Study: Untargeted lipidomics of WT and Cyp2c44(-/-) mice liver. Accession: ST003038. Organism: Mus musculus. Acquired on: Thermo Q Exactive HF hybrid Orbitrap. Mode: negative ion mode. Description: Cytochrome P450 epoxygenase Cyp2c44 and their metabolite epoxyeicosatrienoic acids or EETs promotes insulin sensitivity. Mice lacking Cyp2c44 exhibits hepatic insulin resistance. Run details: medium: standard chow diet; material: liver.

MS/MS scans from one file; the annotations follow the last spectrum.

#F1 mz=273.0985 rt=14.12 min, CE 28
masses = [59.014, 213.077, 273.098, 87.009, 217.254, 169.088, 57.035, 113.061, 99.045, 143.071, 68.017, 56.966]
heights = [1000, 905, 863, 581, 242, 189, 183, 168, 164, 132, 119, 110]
ion = ["C2H3O2-", "C10H13O5- (loss of C2H4O2)", "C12H17O7- (precursor)", "C3H3O3-", "", "C9H13O3-", "C3H5O-", "C6H9O2-", "C5H7O2-", "C7H11O3-", "", ""]
#F2 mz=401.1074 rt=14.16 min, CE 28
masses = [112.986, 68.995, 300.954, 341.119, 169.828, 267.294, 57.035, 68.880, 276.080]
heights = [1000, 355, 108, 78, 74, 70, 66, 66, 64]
ion = ["C2F3O2-", "CF3-", "", "", "", "", "C3H5O-", "", ""]
#F3 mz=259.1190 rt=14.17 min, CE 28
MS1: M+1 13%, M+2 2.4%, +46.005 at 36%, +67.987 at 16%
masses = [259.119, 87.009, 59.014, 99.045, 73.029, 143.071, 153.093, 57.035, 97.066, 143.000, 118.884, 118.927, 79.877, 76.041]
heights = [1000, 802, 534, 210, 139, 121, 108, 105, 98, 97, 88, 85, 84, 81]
ion = ["C12H19O6- (precursor)", "C3H3O3-", "C2H3O2-", "C5H7O2-", "C3H5O2-", "C7H11O3-", "C9H13O2-", "C3H5O-", "C6H9O-", "C5H3O5-", "", "", "", ""]
#F4 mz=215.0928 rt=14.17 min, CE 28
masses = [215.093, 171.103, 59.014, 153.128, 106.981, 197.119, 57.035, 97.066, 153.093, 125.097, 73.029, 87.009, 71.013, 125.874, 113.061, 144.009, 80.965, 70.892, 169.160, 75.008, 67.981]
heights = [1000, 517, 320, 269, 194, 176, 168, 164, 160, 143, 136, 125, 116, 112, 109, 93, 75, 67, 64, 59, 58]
ion = ["C10H15O5- (precursor)", "C9H15O3- (loss of CO2)", "C2H3O2-", "", "", "", "C3H5O-", "C6H9O-", "C9H13O2- (loss of CH2O3)", "C8H13O- (loss of C2H2O4)", "C3H5O2-", "C3H3O3-", "C3H3O2-", "", "C6H9O2-", "", "", "", "", "C2H3O3-", ""]
#F5 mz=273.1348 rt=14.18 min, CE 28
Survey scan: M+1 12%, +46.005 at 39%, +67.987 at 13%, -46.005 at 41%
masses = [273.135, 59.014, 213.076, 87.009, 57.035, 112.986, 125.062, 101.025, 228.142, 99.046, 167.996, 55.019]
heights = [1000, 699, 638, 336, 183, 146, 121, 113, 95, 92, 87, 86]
ion = ["C13H21O6- (precursor)", "C2H3O2-", "C10H13O5- (loss of C3H8O)", "C3H3O3-", "C3H5O-", "", "C7H9O2-", "C4H5O3-", "", "C5H7O2-", "", "C3H3O-"]
#F6 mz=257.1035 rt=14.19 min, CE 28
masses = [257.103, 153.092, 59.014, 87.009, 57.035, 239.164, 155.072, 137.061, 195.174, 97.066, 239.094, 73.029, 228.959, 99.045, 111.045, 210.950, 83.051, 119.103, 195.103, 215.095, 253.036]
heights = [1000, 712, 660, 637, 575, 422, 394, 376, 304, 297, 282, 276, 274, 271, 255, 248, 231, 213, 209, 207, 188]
ion = ["C12H17O6- (precursor)", "C9H13O2-", "C2H3O2-", "C3H3O3-", "C3H5O-", "", "C8H11O3-", "C8H9O2-", "", "C6H9O-", "C12H15O5- (loss of H2O)", "C3H5O2-", "", "C5H7O2-", "C6H7O2-", "", "C5H7O-", "", "C11H15O3- (loss of CH2O3)", "", ""]
#F7 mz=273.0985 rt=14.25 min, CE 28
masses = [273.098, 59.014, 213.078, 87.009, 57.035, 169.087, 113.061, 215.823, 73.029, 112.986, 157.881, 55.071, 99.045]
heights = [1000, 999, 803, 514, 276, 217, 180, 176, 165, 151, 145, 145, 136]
ion = ["C12H17O7- (precursor)", "C2H3O2-", "", "C3H3O3-", "C3H5O-", "C9H13O3-", "C6H9O2-", "", "C3H5O2-", "", "", "", "C5H7O2-"]
#F8 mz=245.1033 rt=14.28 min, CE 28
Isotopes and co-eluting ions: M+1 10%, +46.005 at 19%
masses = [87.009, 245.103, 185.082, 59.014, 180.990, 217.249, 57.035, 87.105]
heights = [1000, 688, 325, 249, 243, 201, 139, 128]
ion = ["C3H3O3-", "C11H17O6- (precursor)", "C9H13O4- (loss of C2H4O2)", "C2H3O2-", "", "", "C3H5O-", ""]
#F9 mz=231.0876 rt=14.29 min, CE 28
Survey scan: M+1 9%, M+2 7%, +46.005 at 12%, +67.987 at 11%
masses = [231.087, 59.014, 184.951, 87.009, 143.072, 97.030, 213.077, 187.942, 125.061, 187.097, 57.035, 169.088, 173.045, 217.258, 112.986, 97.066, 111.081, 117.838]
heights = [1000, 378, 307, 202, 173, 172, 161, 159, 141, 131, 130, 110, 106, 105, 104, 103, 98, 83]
ion = ["C10H15O6- (precursor)", "C2H3O2-", "", "C3H3O3-", "C7H11O3- (loss of C3H4O3)", "C5H5O2-", "C10H13O5- (loss of H2O)", "", "C7H9O2-", "", "C3H5O-", "C9H13O3- (loss of CH2O3)", "C7H9O5- (loss of C3H6O)", "", "", "C6H9O-", "C7H11O-", ""]
#F10 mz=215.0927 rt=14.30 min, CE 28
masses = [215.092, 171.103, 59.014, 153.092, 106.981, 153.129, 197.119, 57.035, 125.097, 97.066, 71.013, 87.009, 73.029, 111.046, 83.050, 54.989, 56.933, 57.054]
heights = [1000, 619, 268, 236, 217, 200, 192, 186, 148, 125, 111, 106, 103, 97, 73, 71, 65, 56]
ion = ["C10H15O5- (precursor)", "C9H15O3- (loss of CO2)", "C2H3O2-", "C9H13O2- (loss of CH2O3)", "", "", "", "C3H5O-", "C8H13O- (loss of C2H2O4)", "C6H9O-", "C3H3O2-", "C3H3O3-", "C3H5O2-", "C6H7O2-", "C5H7O-", "", "", ""]
#F11 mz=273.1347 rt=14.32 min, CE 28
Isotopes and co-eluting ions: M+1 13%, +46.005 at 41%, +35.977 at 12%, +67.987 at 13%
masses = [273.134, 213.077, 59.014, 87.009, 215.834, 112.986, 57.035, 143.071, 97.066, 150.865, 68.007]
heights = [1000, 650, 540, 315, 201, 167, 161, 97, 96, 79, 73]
ion = ["C13H21O6- (precursor)", "C10H13O5- (loss of C3H8O)", "C2H3O2-", "C3H3O3-", "", "", "C3H5O-", "", "C6H9O-", "", ""]
#F12 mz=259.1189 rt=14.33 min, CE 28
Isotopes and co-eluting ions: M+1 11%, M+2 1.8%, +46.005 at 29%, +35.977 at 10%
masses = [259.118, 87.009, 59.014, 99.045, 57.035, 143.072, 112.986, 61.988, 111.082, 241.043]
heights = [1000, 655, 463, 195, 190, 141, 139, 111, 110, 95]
ion = ["C12H19O6- (precursor)", "C3H3O3-", "C2H3O2-", "C5H7O2-", "C3H5O-", "C7H11O3-", "", "", "C7H11O-", ""]
#F13 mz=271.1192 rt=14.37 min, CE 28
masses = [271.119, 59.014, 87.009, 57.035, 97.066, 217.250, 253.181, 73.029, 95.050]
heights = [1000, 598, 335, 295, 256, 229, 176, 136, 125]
ion = ["C13H19O6- (precursor)", "C2H3O2-", "C3H3O3-", "C3H5O-", "C6H9O-", "", "", "C3H5O2-", "C6H7O-"]
#F14 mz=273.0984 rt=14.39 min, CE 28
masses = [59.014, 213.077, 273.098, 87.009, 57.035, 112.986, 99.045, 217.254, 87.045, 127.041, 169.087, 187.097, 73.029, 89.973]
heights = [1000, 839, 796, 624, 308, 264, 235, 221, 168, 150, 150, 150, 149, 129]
ion = ["C2H3O2-", "C10H13O5- (loss of C2H4O2)", "C12H17O7- (precursor)", "C3H3O3-", "C3H5O-", "", "C5H7O2-", "", "C4H7O2-", "C6H7O3-", "C9H13O3-", "C9H15O4- (loss of C3H2O3)", "C3H5O2-", ""]
#F15 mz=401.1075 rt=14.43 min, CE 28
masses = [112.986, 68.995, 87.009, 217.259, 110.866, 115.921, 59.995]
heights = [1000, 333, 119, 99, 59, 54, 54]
ion = ["C2F3O2-", "CF3-", "C3H3O3-", "", "", "", ""]
#F16 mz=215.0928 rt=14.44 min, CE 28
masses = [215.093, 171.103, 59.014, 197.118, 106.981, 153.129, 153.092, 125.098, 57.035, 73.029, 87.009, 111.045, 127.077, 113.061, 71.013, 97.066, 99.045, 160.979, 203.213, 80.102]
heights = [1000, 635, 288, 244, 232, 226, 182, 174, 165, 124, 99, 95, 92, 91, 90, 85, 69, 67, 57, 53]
ion = ["C10H15O5- (precursor)", "C9H15O3- (loss of CO2)", "C2H3O2-", "", "", "", "C9H13O2- (loss of CH2O3)", "C8H13O- (loss of C2H2O4)", "C3H5O-", "C3H5O2-", "C3H3O3-", "C6H7O2-", "C7H11O2- (loss of C3H4O3)", "C6H9O2-", "C3H3O2-", "C6H9O-", "C5H7O2-", "", "", ""]
#F17 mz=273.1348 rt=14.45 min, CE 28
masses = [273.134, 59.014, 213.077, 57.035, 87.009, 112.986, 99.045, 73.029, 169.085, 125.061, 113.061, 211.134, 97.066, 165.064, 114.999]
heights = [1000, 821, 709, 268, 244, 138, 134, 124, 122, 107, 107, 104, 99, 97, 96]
ion = ["C13H21O6- (precursor)", "C2H3O2-", "C10H13O5- (loss of C3H8O)", "C3H5O-", "C3H3O3-", "", "C5H7O2-", "C3H5O2-", "", "C7H9O2-", "C6H9O2-", "C12H19O3- (loss of CH2O3)", "C6H9O-", "", ""]
#F18 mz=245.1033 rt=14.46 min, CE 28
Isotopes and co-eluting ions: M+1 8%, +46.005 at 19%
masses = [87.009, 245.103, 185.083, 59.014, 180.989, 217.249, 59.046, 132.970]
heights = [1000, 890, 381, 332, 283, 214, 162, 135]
ion = ["C3H3O3-", "C11H17O6- (precursor)", "C9H13O4- (loss of C2H4O2)", "C2H3O2-", "", "", "", ""]
#F19 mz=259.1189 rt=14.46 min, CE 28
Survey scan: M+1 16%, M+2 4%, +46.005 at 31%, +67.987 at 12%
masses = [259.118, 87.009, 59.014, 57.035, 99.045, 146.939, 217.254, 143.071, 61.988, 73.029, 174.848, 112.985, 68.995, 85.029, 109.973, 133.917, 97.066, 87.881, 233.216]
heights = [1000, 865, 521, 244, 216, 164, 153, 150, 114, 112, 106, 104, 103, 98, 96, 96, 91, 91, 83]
ion = ["C12H19O6- (precursor)", "C3H3O3-", "C2H3O2-", "C3H5O-", "C5H7O2-", "", "", "C7H11O3-", "", "C3H5O2-", "", "", "", "C4H5O2-", "", "", "C6H9O-", "", ""]
#F20 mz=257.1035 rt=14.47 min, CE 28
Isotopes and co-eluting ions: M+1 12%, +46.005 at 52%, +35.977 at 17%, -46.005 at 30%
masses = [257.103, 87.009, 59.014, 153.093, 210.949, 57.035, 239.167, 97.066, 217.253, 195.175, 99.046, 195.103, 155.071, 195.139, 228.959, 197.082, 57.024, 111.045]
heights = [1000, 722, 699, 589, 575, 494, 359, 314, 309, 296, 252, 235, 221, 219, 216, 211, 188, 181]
ion = ["C12H17O6- (precursor)", "C3H3O3-", "C2H3O2-", "C9H13O2-", "", "C3H5O-", "", "C6H9O-", "", "", "C5H7O2-", "C11H15O3- (loss of CH2O3)", "C8H11O3-", "", "", "C10H13O4- (loss of C2H4O2)", "", "C6H7O2-"]
#F21 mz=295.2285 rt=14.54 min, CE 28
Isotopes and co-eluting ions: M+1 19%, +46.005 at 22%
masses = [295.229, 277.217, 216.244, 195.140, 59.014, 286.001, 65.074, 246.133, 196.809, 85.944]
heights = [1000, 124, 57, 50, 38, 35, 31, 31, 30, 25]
ion = ["C18H31O3- (precursor)", "C18H29O2- (loss of H2O)", "", "C12H19O2-", "C2H3O2-", "", "", "", "", ""]
#F22 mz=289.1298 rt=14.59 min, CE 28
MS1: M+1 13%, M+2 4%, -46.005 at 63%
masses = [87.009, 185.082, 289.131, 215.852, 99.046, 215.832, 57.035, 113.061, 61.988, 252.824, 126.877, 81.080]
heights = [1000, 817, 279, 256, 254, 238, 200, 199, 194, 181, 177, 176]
ion = ["C3H3O3-", "C9H13O4-", "C13H21O7- (precursor)", "", "C5H7O2-", "", "C3H5O-", "C6H9O2-", "", "", "", ""]
#F23 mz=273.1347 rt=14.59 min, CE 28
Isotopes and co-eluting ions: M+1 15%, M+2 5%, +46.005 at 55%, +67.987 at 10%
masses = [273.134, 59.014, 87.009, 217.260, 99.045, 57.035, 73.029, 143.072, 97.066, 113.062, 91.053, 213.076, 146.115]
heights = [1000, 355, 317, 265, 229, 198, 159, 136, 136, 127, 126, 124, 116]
ion = ["C13H21O6- (precursor)", "C2H3O2-", "C3H3O3-", "", "C5H7O2-", "C3H5O-", "C3H5O2-", "C7H11O3-", "C6H9O-", "C6H9O2-", "", "", ""]
#F24 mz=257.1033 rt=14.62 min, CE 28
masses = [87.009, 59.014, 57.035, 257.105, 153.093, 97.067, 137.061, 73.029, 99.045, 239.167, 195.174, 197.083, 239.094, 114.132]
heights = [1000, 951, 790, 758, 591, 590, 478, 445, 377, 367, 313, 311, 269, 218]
ion = ["C3H3O3-", "C2H3O2-", "C3H5O-", "C12H17O6- (precursor)", "C9H13O2-", "C6H9O-", "C8H9O2-", "C3H5O2-", "C5H7O2-", "", "", "C10H13O4- (loss of C2H4O2)", "", ""]
#F25 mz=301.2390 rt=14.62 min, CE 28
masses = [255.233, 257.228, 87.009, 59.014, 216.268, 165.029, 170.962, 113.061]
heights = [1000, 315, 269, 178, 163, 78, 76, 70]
ion = ["C16H31O2- (loss of CH2O2)", "", "C3H3O3-", "C2H3O2-", "", "", "", "C6H9O2-"]

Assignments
F1 (273.0985): The ion is C12H17O7-.
F2 (401.1074): The ion is C15H20F3O9-. Another ion of the same compound would help confirm this.
F3 (259.1190): The ion is C12H19O6-.
F4 (215.0928): The ion is C10H15O5-.
F5 (273.1348): The ion is C13H21O6-.
F6 (257.1035): The ion is C12H17O6-.
F7 (273.0985): The ion is C12H17O7-.
F8 (245.1033): The ion is C11H17O6-.
F9 (231.0876): The ion is C10H15O6-.
F10 (215.0927): The ion is C10H15O5-.
F11 (273.1347): The ion is C13H21O6-.
F12 (259.1189): The ion is C12H19O6-.
F13 (271.1192): The ion is C13H19O6-.
F14 (273.0984): The ion is C12H17O7-.
F15 (401.1075): The ion is C15H20F3O9-. Another ion of the same compound would help confirm this.
F16 (215.0928): The ion is C10H15O5-.
F17 (273.1348): The ion is C13H21O6-.
F18 (245.1033): The ion is C11H17O6-.
F19 (259.1189): The ion is C12H19O6-.
F20 (257.1035): The ion is C12H17O6-.
F21 (295.2285): The ion is C18H31O3-.
F22 (289.1298): The ion is C13H21O7-.
F23 (273.1347): The ion is C13H21O6-.
F24 (257.1033): The ion is C12H17O6-.
F25 (301.2390): The ion is C17H33O4-.
